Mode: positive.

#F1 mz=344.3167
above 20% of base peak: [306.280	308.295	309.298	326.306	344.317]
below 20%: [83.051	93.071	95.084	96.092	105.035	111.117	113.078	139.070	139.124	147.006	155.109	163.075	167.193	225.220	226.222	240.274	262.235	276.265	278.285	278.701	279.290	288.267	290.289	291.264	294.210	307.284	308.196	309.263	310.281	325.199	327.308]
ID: Likely formula C20H41NO3 ([M+H]+, ion C20H42NO3+). Confidence 0.94. It comes off at 332 s.
Peak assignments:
95.084 = C7H11+
225.220 = C15H29O+
278.285 = C19H36N+
308.295 = C20H38NO+
326.306 = C20H40NO2+
344.317 = precursor

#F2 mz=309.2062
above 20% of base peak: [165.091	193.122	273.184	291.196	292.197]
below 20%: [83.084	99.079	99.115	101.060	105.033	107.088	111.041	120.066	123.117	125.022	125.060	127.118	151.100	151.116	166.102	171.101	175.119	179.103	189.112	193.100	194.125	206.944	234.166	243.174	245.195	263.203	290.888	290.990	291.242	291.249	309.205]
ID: Ion formula C18H29O4+; adduct and structure open. Confidence 0.95. It comes off at 361 s.
Peak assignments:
83.084 = C6H11+
99.079 = C6H11O+
101.060 = C5H9O2+
105.033 = C7H5O+
123.117 = C9H15+
125.022 = C6H5O3+
125.060 = C7H9O2+
165.091 = C10H13O2+
171.101 = C9H15O3+
189.112 = C9H17O4+
193.100 = C15H13+
193.122 = C12H17O2+
243.174 = C17H23O+
273.184 = C18H25O2+
291.196 = C18H27O3+
309.205 = precursor

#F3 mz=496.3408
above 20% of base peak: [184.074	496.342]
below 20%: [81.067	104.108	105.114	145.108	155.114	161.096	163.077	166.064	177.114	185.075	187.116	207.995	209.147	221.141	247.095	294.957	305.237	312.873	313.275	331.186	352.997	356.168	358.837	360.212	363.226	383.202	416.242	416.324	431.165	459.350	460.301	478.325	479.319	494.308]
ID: Fragments are those of a lysophosphatidylcholine. Mass fits LPC 16:0, C24H50NO7P, as [M+H]+. It comes off at 362 s.
Peak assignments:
104.108 = C5H14NO+
161.096 = C11H13O+
184.074 = C5H15NO4P+
313.275 = C19H37O3+
331.186 = C13H32O7P+
360.212 = C14H35NO7P+
478.325 = C24H49NO6P+
496.342 = precursor

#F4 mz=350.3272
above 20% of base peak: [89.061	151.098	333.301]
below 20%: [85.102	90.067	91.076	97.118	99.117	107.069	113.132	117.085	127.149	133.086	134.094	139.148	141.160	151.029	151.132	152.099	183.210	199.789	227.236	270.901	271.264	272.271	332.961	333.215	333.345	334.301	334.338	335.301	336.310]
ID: Likely formula C19H40O4 ([M+NH4]+, ion C19H44NO4+). Likely class: Organooxygen compounds. Confidence 0.94. It comes off at 437 s.
Peak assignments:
151.098 = C6H15O4+
183.210 = C13H27+
333.301 = C19H41O4+
Chance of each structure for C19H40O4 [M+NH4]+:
2-[2-(2-tridecoxyethoxy)ethoxy]ethanol, CCCCCCCCCCCCCOCCOCCOCCO (0.50)
none of these (0.50)

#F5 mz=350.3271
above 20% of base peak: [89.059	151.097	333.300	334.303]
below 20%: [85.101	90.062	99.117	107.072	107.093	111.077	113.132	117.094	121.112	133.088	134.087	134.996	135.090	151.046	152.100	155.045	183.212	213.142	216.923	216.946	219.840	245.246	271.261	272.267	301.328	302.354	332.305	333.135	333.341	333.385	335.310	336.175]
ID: Likely formula C19H40O4 ([M+NH4]+, ion C19H44NO4+). Likely class: Organooxygen compounds. Confidence 0.90. It comes off at 438 s.
Peak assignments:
99.117 = C7H15+
113.132 = C8H17+
151.097 = C6H15O4+
271.261 = C17H35O2+
333.300 = C19H41O4+
Chance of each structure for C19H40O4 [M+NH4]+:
2-[2-(2-tridecoxyethoxy)ethoxy]ethanol, CCCCCCCCCCCCCOCCOCCOCCO (0.50)
none of these (0.50)

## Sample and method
Species: Homo sapiens
MS platform: maXis
Study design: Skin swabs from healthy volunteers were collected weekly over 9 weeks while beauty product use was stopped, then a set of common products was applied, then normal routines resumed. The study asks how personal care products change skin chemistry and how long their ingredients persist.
Time: week 9
Clinical group: healthy
Method: C18 positive ESI, maXis Q-TOF
Material: skin swab, Foot
Treatment: personal products resumed
Study: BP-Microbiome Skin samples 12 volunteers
